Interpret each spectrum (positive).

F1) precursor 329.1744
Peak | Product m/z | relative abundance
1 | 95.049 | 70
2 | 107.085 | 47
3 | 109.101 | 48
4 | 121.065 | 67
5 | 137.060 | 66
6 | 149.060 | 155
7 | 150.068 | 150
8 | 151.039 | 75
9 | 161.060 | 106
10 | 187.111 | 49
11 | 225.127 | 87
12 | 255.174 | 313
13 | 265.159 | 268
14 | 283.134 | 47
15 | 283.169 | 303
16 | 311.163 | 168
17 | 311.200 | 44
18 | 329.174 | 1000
Ion formula C20H25O4+; adduct and structure open. Estimated probability 0.99. Eluted at 4.2 min.
Peaks: 95.049 = C6H7O+ | 107.085 = C8H11+ | 109.101 = C8H13+ | 121.065 = C8H9O+ | 137.060 = C8H9O2+ | 149.060 = C9H9O2+ | 150.068 = C9H10O2+• | 151.039 = C8H7O3+ | 161.060 = C10H9O2+ | 187.111 = C13H15O+ | 225.127 = C16H17O+ | 255.174 = C18H23O+ loss of C2H2O3 | 265.159 = C19H21O+ loss of CH2O2 + H2O | 283.134 = C18H19O3+ loss of C2H6O | 283.169 = C19H23O2+ loss of CH2O2 | 311.163 = C20H23O3+ loss of H2O | 329.174 = C20H25O4+ precursor

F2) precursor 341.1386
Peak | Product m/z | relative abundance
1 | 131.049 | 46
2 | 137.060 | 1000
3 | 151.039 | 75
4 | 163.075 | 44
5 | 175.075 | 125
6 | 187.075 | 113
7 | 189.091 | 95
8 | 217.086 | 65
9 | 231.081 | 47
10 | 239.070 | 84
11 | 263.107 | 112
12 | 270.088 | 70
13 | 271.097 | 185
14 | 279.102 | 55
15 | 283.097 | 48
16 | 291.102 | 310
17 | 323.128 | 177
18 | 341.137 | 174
Ion formula C20H21O5+; adduct and structure open. Estimated probability 1.00. Eluted at 3.9 min.
Peaks: 131.049 = C9H7O+ | 137.060 = C8H9O2+ | 151.039 = C8H7O3+ | 163.075 = C10H11O2+ | 175.075 = C11H11O2+ | 187.075 = C12H11O2+ | 189.091 = C12H13O2+ | 217.086 = C13H13O3+ | 231.081 = C17H11O+ | 239.070 = C15H11O3+ | 263.107 = C18H15O2+ loss of C2H6O3 | 271.097 = C16H15O4+ loss of C4H6O | 279.102 = C18H15O3+ loss of C2H6O2 | 283.097 = C17H15O4+ loss of C3H6O | 291.102 = C19H15O3+ loss of CH6O2 | 323.128 = C20H19O4+ loss of H2O | 341.137 = C20H21O5+ precursor

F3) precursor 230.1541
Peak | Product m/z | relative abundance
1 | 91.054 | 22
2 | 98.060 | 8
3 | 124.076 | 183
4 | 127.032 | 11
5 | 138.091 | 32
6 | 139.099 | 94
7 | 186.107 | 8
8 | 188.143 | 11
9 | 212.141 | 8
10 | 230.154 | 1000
Ion C15H20NO+, likely [M+H]+ of C15H19NO; structure open. Estimated probability 0.80. Eluted at 4.0 min.
Peaks: 91.054 = C7H7+ | 98.060 = C5H8NO+ | 124.076 = C7H10NO+ | 138.091 = C8H12NO+ loss of C7H8 | 188.143 = C13H18N+ loss of C2H2O | 230.154 = C15H20NO+ precursor

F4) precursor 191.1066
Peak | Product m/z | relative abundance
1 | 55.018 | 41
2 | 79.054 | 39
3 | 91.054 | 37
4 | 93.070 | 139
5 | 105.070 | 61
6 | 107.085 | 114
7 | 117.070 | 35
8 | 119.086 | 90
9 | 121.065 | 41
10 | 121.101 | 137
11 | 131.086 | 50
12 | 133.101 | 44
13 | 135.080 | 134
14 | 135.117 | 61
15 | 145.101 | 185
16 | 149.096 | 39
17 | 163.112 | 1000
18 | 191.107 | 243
Ion formula C12H15O2+; adduct and structure open. Estimated probability 1.00. Eluted at 3.9 min.
Peaks: 55.018 = C3H3O+ | 93.070 = C7H9+ loss of C5H6O2 | 105.070 = C8H9+ loss of C4H6O2 | 107.085 = C8H11+ loss of C4H4O2 | 119.086 = C9H11+ loss of C3H4O2 | 121.065 = C8H9O+ loss of C4H6O | 135.080 = C9H11O+ loss of C3H4O | 163.112 = C11H15O+ loss of CO | 191.107 = C12H15O2+ precursor

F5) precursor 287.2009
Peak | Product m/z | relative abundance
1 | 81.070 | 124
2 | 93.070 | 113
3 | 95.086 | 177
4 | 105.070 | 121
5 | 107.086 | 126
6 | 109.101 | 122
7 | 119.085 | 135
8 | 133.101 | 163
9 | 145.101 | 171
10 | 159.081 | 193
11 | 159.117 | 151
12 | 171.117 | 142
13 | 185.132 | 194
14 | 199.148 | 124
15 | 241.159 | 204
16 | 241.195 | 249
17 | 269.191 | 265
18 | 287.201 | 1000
Ion formula C19H27O2+; adduct and structure open. Estimated probability 1.00. Eluted at 4.2 min.
Peaks: 81.070 = C6H9+ | 93.070 = C7H9+ | 95.086 = C7H11+ | 105.070 = C8H9+ | 107.086 = C8H11+ | 109.101 = C8H13+ | 119.085 = C9H11+ | 159.081 = C11H11O+ | 185.132 = C14H17+ | 199.148 = C15H19+ loss of C4H8O2 | 241.159 = C17H21O+ loss of C2H6O | 241.195 = C18H25+ loss of CH2O2 | 269.191 = C19H25O+ loss of H2O | 287.201 = C19H27O2+ precursor

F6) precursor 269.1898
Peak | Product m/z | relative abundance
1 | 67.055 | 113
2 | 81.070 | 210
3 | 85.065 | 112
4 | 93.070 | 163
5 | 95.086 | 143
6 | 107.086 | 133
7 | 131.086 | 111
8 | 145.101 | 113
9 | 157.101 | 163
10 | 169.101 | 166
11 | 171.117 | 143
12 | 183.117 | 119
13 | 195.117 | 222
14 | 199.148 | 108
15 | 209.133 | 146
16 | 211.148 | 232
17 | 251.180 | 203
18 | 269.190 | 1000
Ion formula C19H25O+; adduct and structure open. Estimated probability 1.00. Co-elutes with F5, which gives this ion as a fragment: possibly formed in the source. Eluted at 4.2 min.
Peaks: 67.055 = C5H7+ | 81.070 = C6H9+ | 85.065 = C5H9O+ | 93.070 = C7H9+ | 95.086 = C7H11+ | 107.086 = C8H11+ | 169.101 = C13H13+ | 183.117 = C14H15+ loss of C5H10O | 195.117 = C15H15+ loss of C4H10O | 199.148 = C15H19+ loss of C4H6O | 209.133 = C16H17+ loss of C3H8O | 211.148 = C16H19+ loss of C3H6O | 251.180 = C19H23+ loss of H2O | 269.190 = C19H25O+ precursor

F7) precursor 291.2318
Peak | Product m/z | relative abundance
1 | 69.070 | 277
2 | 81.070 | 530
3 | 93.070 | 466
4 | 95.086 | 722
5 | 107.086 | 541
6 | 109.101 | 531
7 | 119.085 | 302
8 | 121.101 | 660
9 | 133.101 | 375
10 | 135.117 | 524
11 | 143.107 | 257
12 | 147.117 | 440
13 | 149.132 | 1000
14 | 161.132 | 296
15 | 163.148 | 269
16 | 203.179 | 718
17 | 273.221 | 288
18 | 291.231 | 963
Ion formula C19H31O2+; adduct and structure open. Estimated probability 1.00. Eluted at 4.1 min.
Peaks: 69.070 = C5H9+ | 81.070 = C6H9+ | 93.070 = C7H9+ | 95.086 = C7H11+ | 107.086 = C8H11+ | 109.101 = C8H13+ | 119.085 = C9H11+ | 143.107 = C8H15O2+ | 149.132 = C11H17+ | 161.132 = C12H17+ | 163.148 = C12H19+ | 203.179 = C15H23+ loss of C4H8O2 | 273.221 = C19H29O+ loss of H2O | 291.231 = C19H31O2+ precursor

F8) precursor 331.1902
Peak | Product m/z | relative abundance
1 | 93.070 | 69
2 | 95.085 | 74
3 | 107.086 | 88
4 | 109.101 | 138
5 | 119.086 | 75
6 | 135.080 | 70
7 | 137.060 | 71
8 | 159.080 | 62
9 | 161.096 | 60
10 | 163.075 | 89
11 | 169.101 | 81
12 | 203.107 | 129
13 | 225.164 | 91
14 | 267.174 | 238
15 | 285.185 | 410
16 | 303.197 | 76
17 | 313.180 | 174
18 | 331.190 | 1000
Ion formula C20H27O4+; adduct and structure open. Estimated probability 1.00. Eluted at 3.9 min.
Peaks: 93.070 = C7H9+ | 95.085 = C7H11+ | 107.086 = C8H11+ | 109.101 = C8H13+ | 119.086 = C9H11+ | 135.080 = C9H11O+ | 137.060 = C8H9O2+ | 159.080 = C11H11O+ | 161.096 = C11H13O+ | 163.075 = C10H11O2+ | 169.101 = C13H13+ | 203.107 = C13H15O2+ | 225.164 = C17H21+ | 267.174 = C19H23O+ loss of CH2O2 + H2O | 285.185 = C19H25O2+ loss of CH2O2 | 313.180 = C20H25O3+ loss of H2O | 331.190 = C20H27O4+ precursor

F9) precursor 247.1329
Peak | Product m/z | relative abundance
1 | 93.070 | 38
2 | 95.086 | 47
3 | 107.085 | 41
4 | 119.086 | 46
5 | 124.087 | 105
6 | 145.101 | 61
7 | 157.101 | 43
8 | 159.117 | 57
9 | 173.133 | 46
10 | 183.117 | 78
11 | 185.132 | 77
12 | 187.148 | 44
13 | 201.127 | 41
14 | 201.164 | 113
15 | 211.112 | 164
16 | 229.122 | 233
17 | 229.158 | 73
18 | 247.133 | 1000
Ion formula C15H19O3+; adduct and structure open. Estimated probability 1.00. Eluted at 4.0 min.
Peaks: 93.070 = C7H9+ | 95.086 = C7H11+ | 107.085 = C8H11+ | 119.086 = C9H11+ | 183.117 = C14H15+ loss of CH2O2 + H2O | 185.132 = C14H17+ loss of CH2O3 | 201.127 = C14H17O+ loss of CH2O2 | 211.112 = C15H15O+ loss of 2 H2O | 229.122 = C15H17O2+ loss of H2O | 247.133 = C15H19O3+ precursor

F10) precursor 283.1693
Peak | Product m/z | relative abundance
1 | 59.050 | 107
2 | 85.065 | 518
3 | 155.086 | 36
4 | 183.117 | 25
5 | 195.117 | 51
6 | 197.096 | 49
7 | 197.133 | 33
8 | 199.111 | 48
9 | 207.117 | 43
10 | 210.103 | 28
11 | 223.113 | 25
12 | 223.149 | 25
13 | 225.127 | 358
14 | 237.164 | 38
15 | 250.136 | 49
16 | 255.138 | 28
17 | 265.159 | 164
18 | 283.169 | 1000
Ion formula C19H23O2+; adduct and structure open. Estimated probability 1.00. Eluted at 4.0 min.
Peaks: 59.050 = C3H7O+ | 85.065 = C5H9O+ | 155.086 = C12H11+ | 183.117 = C14H15+ | 195.117 = C15H15+ loss of C4H8O2 | 197.096 = C14H13O+ loss of C5H10O | 197.133 = C15H17+ loss of C4H6O2 | 199.111 = C14H15O+ loss of C5H8O | 207.117 = C16H15+ loss of C3H8O2 | 223.113 = C16H15O+ loss of C3H8O | 223.149 = C17H19+ loss of C2H4O2 | 225.127 = C16H17O+ loss of C3H6O | 237.164 = C18H21+ loss of CH2O2 | 255.138 = C17H19O2+ loss of C2H4 | 265.159 = C19H21O+ loss of H2O | 283.169 = C19H23O2+ precursor

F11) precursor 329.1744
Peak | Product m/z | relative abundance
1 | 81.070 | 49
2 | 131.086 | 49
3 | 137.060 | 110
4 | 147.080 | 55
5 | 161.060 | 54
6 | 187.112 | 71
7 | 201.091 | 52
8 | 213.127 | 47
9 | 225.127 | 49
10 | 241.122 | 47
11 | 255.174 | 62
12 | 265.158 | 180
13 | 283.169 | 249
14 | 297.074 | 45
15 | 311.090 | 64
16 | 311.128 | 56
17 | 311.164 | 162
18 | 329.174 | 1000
Ion formula C20H25O4+; adduct and structure open. Estimated probability 1.00. Eluted at 3.9 min.
Peaks: 81.070 = C6H9+ | 137.060 = C8H9O2+ | 147.080 = C10H11O+ | 161.060 = C10H9O2+ | 187.112 = C13H15O+ | 201.091 = C13H13O2+ | 213.127 = C15H17O+ | 225.127 = C16H17O+ | 241.122 = C16H17O2+ loss of C4H8O2 | 255.174 = C18H23O+ loss of C2H2O3 | 265.158 = C19H21O+ loss of CH2O2 + H2O | 283.169 = C19H23O2+ loss of CH2O2 | 311.164 = C20H23O3+ loss of H2O | 329.174 = C20H25O4+ precursor

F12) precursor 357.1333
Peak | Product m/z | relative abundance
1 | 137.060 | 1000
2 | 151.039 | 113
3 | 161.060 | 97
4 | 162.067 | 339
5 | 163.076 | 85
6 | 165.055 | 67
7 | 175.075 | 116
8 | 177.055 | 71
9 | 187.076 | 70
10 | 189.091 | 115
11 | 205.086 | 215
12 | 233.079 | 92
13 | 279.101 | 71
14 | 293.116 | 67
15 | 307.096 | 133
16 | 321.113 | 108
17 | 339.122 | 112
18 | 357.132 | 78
Ion formula C20H21O6+; adduct and structure open. Estimated probability 1.00. Eluted at 4.2 min.
Peaks: 137.060 = C8H9O2+ | 151.039 = C8H7O3+ | 161.060 = C10H9O2+ | 162.067 = C10H10O2+• | 163.076 = C10H11O2+ | 165.055 = C9H9O3+ | 175.075 = C11H11O2+ | 177.055 = C10H9O3+ | 187.076 = C12H11O2+ | 189.091 = C12H13O2+ | 205.086 = C12H13O3+ | 279.101 = C18H15O3+ loss of C2H6O3 | 293.116 = C19H17O3+ loss of CH2O2 + H2O | 307.096 = C19H15O4+ loss of CH6O2 | 321.113 = C20H17O4+ loss of 2 H2O | 339.122 = C20H19O5+ loss of H2O | 357.132 = C20H21O6+ precursor

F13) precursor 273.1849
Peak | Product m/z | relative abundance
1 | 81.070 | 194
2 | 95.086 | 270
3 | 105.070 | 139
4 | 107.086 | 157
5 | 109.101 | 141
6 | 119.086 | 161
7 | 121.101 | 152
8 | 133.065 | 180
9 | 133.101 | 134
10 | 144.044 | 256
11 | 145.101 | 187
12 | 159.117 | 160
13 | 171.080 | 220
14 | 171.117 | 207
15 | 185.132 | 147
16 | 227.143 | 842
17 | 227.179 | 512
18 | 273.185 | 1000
Ion formula C18H25O2+; adduct and structure open. Estimated probability 1.00. Eluted at 4.3 min.
Chance of each structure: 15,16-bisnor-13-oxo-8(17),11Elabdadien-19-oic acid, C=C1CCC2C(C)(C(=O)O)CCCC2(C)C1C=CC(C)=O as [M+H-H2O]+ (11%) | C=C1CCCC2(C)CC3OC(=O)C4(CC45CC5)C3CC12 as [M+H]+ (3%) | not listed (86%)
Peaks: 81.070 = C6H9+ | 95.086 = C7H11+ | 105.070 = C8H9+ | 107.086 = C8H11+ | 109.101 = C8H13+ | 119.086 = C9H11+ | 133.065 = C9H9O+ | 171.080 = C12H11O+ | 185.132 = C14H17+ loss of C4H8O2 | 227.143 = C16H19O+ loss of C2H6O | 227.179 = C17H23+ loss of CH2O2 | 273.185 = C18H25O2+ precursor

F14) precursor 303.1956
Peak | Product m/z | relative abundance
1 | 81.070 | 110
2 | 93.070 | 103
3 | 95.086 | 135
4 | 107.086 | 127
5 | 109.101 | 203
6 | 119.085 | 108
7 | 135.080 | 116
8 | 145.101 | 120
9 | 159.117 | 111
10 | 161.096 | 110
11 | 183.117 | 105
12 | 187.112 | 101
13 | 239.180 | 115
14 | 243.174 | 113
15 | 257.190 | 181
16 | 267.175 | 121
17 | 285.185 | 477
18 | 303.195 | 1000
Ion formula C19H27O3+; adduct and structure open. Estimated probability 1.00. Eluted at 3.9 min.
Peaks: 81.070 = C6H9+ | 93.070 = C7H9+ | 95.086 = C7H11+ | 107.086 = C8H11+ | 109.101 = C8H13+ | 119.085 = C9H11+ | 135.080 = C9H11O+ | 161.096 = C11H13O+ | 183.117 = C14H15+ | 187.112 = C13H15O+ | 239.180 = C18H23+ loss of CH2O2 + H2O | 243.174 = C17H23O+ loss of C2H4O2 | 257.190 = C18H25O+ loss of CH2O2 | 267.175 = C19H23O+ loss of 2 H2O | 285.185 = C19H25O2+ loss of H2O | 303.195 = C19H27O3+ precursor

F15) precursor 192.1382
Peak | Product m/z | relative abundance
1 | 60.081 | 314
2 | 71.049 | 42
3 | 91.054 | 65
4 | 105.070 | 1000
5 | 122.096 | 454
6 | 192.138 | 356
Ion C12H18NO+, likely [M+H]+ of C12H17NO; structure open. Estimated probability 0.94. Eluted at 4.0 min.
Chance of each structure for C12H17NO [M+H]+: N-Phenethylisobutyramide, CC(C)C(=O)NCCc1ccccc1 (30%) | C4 0 N-Acyl 2-phenylethylamine, CCCC(=O)NCCc1ccccc1 (17%) | not listed (53%)
Peaks: 60.081 = C3H10N+ | 71.049 = C4H7O+ | 91.054 = C7H7+ | 105.070 = C8H9+ loss of C4H9NO | 122.096 = C8H12N+ loss of C4H6O | 192.138 = C12H18NO+ precursor

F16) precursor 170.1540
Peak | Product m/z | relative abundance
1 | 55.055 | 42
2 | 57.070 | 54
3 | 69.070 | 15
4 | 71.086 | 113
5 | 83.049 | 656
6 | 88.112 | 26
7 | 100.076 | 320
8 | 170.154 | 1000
Ion formula C10H20NO+; adduct and structure open. Estimated probability 1.00. Eluted at 4.3 min.
Peaks: 55.055 = C4H7+ | 57.070 = C4H9+ | 71.086 = C5H11+ loss of C5H9NO | 83.049 = C5H7O+ loss of C5H13N | 100.076 = C5H10NO+ loss of C5H10 | 170.154 = C10H20NO+ precursor

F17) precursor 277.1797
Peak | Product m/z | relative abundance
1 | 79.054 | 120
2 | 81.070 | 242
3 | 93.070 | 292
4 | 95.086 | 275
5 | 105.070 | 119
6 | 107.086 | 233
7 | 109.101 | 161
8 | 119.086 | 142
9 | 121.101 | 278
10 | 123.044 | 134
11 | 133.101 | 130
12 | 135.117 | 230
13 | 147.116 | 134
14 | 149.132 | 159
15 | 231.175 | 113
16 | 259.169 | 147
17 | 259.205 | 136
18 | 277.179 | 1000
Ion formula C17H25O3+; adduct and structure open. Another ion of the same compound would help confirm this. Estimated probability 0.98. Eluted at 4.4 min.
Peaks: 79.054 = C6H7+ | 81.070 = C6H9+ | 93.070 = C7H9+ | 95.086 = C7H11+ | 105.070 = C8H9+ | 107.086 = C8H11+ | 109.101 = C8H13+ | 119.086 = C9H11+ | 123.044 = C7H7O2+ | 149.132 = C11H17+ | 231.175 = C16H23O+ loss of CH2O2 | 259.169 = C17H23O2+ loss of H2O | 277.179 = C17H25O3+ precursor

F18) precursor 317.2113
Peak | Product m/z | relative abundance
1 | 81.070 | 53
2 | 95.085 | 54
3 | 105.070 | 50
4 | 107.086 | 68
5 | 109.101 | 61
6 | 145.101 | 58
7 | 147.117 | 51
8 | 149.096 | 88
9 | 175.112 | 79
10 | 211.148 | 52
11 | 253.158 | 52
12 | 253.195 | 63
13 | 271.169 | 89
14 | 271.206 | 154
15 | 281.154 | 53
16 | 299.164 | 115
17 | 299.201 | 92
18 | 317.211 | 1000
Ion formula C20H29O3+; adduct and structure open. Estimated probability 1.00. Eluted at 3.9 min.
Chance of each structure: C=C1C(=O)C23CCC4C(C)(C(=O)O)CCCC4(C)C2CCC1C3 as [M+H]+ (7%) | C=CC1(C)C=C2C(=O)CC3C(C)(C(=O)O)CCCC3(C)C2CC1 as [M+H]+ (4%) | CC(C)c1ccc2c(c1)C(O)CC1C(C)(C(=O)O)CCCC21C as [M+H]+ (4%) | CC(C)C1(O)C=C2C(=O)CC3C(C)(C(=O)O)CCCC3(C)C2CC1 as [M+H-H2O]+ (4%) | CC(C)C1=CCC2C(=CCC3C(C)(C(=O)O)CCCC23C)C1=O as [M+H]+ (4%) | not listed (77%)
Peaks: 81.070 = C6H9+ | 95.085 = C7H11+ | 105.070 = C8H9+ | 107.086 = C8H11+ | 109.101 = C8H13+ | 149.096 = C10H13O+ | 175.112 = C12H15O+ | 211.148 = C16H19+ | 253.158 = C18H21O+ loss of C2H8O2 | 253.195 = C19H25+ loss of CH2O2 + H2O | 271.169 = C18H23O2+ loss of C2H6O | 271.206 = C19H27O+ loss of CH2O2 | 299.201 = C20H27O2+ loss of H2O | 317.211 = C20H29O3+ precursor

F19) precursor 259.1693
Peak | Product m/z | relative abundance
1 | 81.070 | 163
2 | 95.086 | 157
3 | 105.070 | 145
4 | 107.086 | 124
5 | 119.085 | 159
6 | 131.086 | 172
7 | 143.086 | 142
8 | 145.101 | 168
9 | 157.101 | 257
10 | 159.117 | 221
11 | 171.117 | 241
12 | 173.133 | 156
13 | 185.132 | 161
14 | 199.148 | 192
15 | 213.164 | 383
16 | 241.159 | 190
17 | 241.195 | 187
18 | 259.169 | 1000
Ion formula C17H23O2+; adduct and structure open. Estimated probability 1.00. Eluted at 4.3 min.
Peaks: 81.070 = C6H9+ | 95.086 = C7H11+ | 105.070 = C8H9+ | 107.086 = C8H11+ | 119.085 = C9H11+ | 143.086 = C11H11+ | 185.132 = C14H17+ loss of C3H6O2 | 199.148 = C15H19+ loss of C2H4O2 | 213.164 = C16H21+ loss of CH2O2 | 241.159 = C17H21O+ loss of H2O | 259.169 = C17H23O2+ precursor

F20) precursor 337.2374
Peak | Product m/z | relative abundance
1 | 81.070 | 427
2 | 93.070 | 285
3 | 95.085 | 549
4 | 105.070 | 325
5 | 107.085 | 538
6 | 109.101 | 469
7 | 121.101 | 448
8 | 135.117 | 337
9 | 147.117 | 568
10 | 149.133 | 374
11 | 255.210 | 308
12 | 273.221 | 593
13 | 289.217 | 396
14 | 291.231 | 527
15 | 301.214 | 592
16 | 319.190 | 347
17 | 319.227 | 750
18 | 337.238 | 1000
Ion C20H33O4+, likely [M+H]+ of C20H32O4; structure open. Estimated probability 0.92. Eluted at 4.1 min.
Peaks: 81.070 = C6H9+ | 93.070 = C7H9+ | 95.085 = C7H11+ | 105.070 = C8H9+ | 107.085 = C8H11+ | 109.101 = C8H13+ | 149.133 = C11H17+ | 255.210 = C19H27+ loss of CH6O4 | 273.221 = C19H29O+ loss of CH2O2 + H2O | 289.217 = C19H29O2+ loss of CH4O2 | 291.231 = C19H31O2+ loss of CH2O2 | 319.227 = C20H31O3+ loss of H2O | 337.238 = C20H33O4+ precursor

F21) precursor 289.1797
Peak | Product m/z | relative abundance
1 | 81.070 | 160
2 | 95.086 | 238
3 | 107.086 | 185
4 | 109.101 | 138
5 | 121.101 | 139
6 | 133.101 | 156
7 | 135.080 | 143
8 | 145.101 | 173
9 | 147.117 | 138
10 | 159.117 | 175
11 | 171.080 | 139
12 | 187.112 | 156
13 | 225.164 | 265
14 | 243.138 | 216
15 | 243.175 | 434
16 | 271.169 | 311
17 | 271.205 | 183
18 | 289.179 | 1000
Ion formula C18H25O3+; adduct and structure open. Estimated probability 0.99. Eluted at 4.0 min.
Peaks: 81.070 = C6H9+ | 95.086 = C7H11+ | 107.086 = C8H11+ | 109.101 = C8H13+ | 135.080 = C9H11O+ | 171.080 = C12H11O+ | 187.112 = C13H15O+ | 225.164 = C17H21+ loss of CH2O2 + H2O | 243.138 = C16H19O2+ loss of C2H6O | 243.175 = C17H23O+ loss of CH2O2 | 271.169 = C18H23O2+ loss of H2O | 289.179 = C18H25O3+ precursor

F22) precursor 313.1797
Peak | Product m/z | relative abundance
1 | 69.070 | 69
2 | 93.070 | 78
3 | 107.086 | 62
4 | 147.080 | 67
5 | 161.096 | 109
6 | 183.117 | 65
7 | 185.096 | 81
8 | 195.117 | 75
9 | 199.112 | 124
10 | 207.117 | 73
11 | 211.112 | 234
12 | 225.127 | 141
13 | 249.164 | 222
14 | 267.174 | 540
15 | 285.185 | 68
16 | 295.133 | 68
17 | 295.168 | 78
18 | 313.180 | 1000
Ion formula C20H25O3+; adduct and structure open. Estimated probability 1.00. Eluted at 4.0 min.
Peaks: 69.070 = C5H9+ | 93.070 = C7H9+ | 107.086 = C8H11+ | 147.080 = C10H11O+ | 161.096 = C11H13O+ | 183.117 = C14H15+ | 185.096 = C13H13O+ | 195.117 = C15H15+ | 199.112 = C14H15O+ | 207.117 = C16H15+ | 211.112 = C15H15O+ | 225.127 = C16H17O+ loss of C4H8O2 | 249.164 = C19H21+ loss of CH2O2 + H2O | 267.174 = C19H23O+ loss of CH2O2 | 285.185 = C19H25O2+ loss of CO | 313.180 = C20H25O3+ precursor

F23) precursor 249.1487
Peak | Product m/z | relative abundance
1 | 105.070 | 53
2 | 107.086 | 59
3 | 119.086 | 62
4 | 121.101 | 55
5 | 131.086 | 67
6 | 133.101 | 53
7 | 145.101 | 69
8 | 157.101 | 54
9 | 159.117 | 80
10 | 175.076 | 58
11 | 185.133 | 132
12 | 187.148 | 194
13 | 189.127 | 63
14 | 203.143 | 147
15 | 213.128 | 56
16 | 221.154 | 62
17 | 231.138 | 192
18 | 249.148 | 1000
Ion C15H21O3+, likely [M+H]+ of C15H20O3; structure open. Class: Prenol lipids. Estimated probability 0.77. Eluted at 4.0 min.
Peaks: 105.070 = C8H9+ | 107.086 = C8H11+ | 119.086 = C9H11+ | 175.076 = C11H11O2+ loss of C4H10O | 185.133 = C14H17+ loss of CH2O2 + H2O | 187.148 = C14H19+ loss of CH2O3 | 189.127 = C13H17O+ loss of C2H4O2 | 203.143 = C14H19O+ loss of CH2O2 | 213.128 = C15H17O+ loss of 2 H2O | 221.154 = C14H21O2+ loss of CO | 231.138 = C15H19O2+ loss of H2O | 249.148 = C15H21O3+ precursor

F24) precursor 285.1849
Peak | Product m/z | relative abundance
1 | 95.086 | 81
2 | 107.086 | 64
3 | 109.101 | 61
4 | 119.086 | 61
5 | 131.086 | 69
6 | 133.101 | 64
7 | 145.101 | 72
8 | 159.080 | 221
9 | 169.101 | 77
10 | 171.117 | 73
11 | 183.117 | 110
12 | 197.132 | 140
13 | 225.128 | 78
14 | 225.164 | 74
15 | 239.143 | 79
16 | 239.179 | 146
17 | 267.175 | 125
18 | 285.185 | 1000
Ion formula C19H25O2+; adduct and structure open. Estimated probability 1.00. Eluted at 3.8 min.
Peaks: 95.086 = C7H11+ | 107.086 = C8H11+ | 109.101 = C8H13+ | 119.086 = C9H11+ | 159.080 = C11H11O+ | 169.101 = C13H13+ | 183.117 = C14H15+ | 197.132 = C15H17+ loss of C4H8O2 | 225.128 = C16H17O+ loss of C3H8O | 225.164 = C17H21+ loss of C2H4O2 | 239.143 = C17H19O+ loss of C2H6O | 239.179 = C18H23+ loss of CH2O2 | 267.175 = C19H23O+ loss of H2O | 285.185 = C19H25O2+ precursor

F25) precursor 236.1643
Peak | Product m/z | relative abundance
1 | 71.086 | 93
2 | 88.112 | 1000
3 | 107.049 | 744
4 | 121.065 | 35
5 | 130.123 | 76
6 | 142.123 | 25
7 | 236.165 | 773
Ion C14H22NO2+, likely [M+H]+ of C14H21NO2; structure open. Class: Phenols. Estimated probability 1.00. Eluted at 4.0 min.
Chance of each structure for C14H21NO2 [M+H]+: CCC(C)CNC(=O)CCc1ccc(O)cc1 (in silico) (7%) | CCCCCNC(=O)CCc1ccc(O)cc1 (in silico) (6%) | CC(C)CCNC(=O)CCc1ccc(O)cc1 (in silico) (4%) | not listed (83%)
Peaks: 71.086 = C5H11+ | 88.112 = C5H14N+ | 107.049 = C7H7O+ | 130.123 = C7H16NO+ | 236.165 = C14H22NO2+ precursor

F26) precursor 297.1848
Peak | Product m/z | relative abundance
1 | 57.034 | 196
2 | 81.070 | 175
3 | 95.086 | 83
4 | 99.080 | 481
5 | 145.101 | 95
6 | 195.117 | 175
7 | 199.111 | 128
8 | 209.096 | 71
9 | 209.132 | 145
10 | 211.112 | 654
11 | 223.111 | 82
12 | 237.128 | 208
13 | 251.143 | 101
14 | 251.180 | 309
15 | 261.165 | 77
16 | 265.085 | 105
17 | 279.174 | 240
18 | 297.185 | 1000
Ion formula C20H25O2+; adduct and structure open. Estimated probability 1.00. Eluted at 4.3 min.
Peaks: 57.034 = C3H5O+ | 81.070 = C6H9+ | 95.086 = C7H11+ | 99.080 = C6H11O+ | 195.117 = C15H15+ | 199.111 = C14H15O+ loss of C6H10O | 209.096 = C15H13O+ loss of C5H12O | 209.132 = C16H17+ loss of C4H8O2 | 211.112 = C15H15O+ loss of C5H10O | 223.111 = C16H15O+ loss of C4H10O | 237.128 = C17H17O+ loss of C3H8O | 251.143 = C18H19O+ loss of C2H6O | 251.180 = C19H23+ loss of CH2O2 | 279.174 = C20H23O+ loss of H2O | 297.185 = C20H25O2+ precursor

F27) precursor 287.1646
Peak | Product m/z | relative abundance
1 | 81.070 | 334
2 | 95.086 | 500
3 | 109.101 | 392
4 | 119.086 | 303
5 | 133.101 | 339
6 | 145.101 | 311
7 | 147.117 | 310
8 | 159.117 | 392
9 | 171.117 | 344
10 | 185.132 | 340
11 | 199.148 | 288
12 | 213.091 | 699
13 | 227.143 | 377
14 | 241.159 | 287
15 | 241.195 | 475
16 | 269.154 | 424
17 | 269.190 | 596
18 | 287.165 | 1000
Ion formula C18H23O3+; adduct and structure open. Estimated probability 0.93. Eluted at 4.3 min.
Peaks: 81.070 = C6H9+ | 95.086 = C7H11+ | 109.101 = C8H13+ | 119.086 = C9H11+ | 185.132 = C14H17+ | 199.148 = C15H19+ loss of C3H4O3 | 213.091 = C14H13O2+ loss of C4H10O | 227.143 = C16H19O+ loss of C2H4O2 | 241.159 = C17H21O+ loss of CH2O2 | 269.154 = C18H21O2+ loss of H2O | 287.165 = C18H23O3+ precursor

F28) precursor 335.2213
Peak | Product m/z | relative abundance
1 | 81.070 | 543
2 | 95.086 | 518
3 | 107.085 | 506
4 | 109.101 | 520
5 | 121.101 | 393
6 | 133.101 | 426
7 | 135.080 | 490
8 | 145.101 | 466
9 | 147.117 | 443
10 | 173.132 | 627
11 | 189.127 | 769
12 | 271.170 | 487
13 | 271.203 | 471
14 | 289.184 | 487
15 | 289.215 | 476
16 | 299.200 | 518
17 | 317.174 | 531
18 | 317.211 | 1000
Ion formula C20H31O4+; adduct and structure open. Estimated probability 0.99. Eluted at 4.0 min.
Chance of each structure for C20H30O4 [M+H]+: 9,13-Epidioxy-8(14)-abieten-18-oic acid, CC(C)C12C=C3CCC4C(C)(C(=O)O)CCCC4(C)C3(CC1)OO2 (6%) | Agathic acid, C=C1CCC2C(C)(C(=O)O)CCCC2(C)C1CCC(C)=CC(=O)O (5%) | CC(C)C1=CC23CCC4C(C)(C(=O)O)CCCC4(C)C2CC1OO3 (5%) | not listed (84%)
Peaks: 81.070 = C6H9+ | 95.086 = C7H11+ | 107.085 = C8H11+ | 109.101 = C8H13+ | 135.080 = C9H11O+ | 189.127 = C13H17O+ | 271.170 = C18H23O2+ loss of C2H8O2 | 289.215 = C19H29O2+ loss of CH2O2 | 299.200 = C20H27O2+ loss of 2 H2O | 317.211 = C20H29O3+ loss of H2O

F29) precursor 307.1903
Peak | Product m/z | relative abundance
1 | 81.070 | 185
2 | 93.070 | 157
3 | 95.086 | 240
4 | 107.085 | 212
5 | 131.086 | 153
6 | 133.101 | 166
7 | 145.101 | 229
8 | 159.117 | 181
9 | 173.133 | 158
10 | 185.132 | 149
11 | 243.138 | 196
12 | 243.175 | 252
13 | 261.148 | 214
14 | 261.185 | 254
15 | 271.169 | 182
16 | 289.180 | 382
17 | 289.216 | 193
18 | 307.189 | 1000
Ion formula C18H27O4+; adduct and structure open. Estimated probability 1.00. Eluted at 4.2 min.
Peaks: 81.070 = C6H9+ | 93.070 = C7H9+ | 95.086 = C7H11+ | 107.085 = C8H11+ | 185.132 = C14H17+ | 243.138 = C16H19O2+ loss of C2H8O2 | 243.175 = C17H23O+ loss of CH2O2 + H2O | 261.148 = C16H21O3+ loss of C2H6O | 261.185 = C17H25O2+ loss of CH2O2 | 271.169 = C18H23O2+ loss of 2 H2O | 289.180 = C18H25O3+ loss of H2O | 307.189 = C18H27O4+ precursor

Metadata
Source given for the study: environmental samples
Instrument: Q Exactive
Run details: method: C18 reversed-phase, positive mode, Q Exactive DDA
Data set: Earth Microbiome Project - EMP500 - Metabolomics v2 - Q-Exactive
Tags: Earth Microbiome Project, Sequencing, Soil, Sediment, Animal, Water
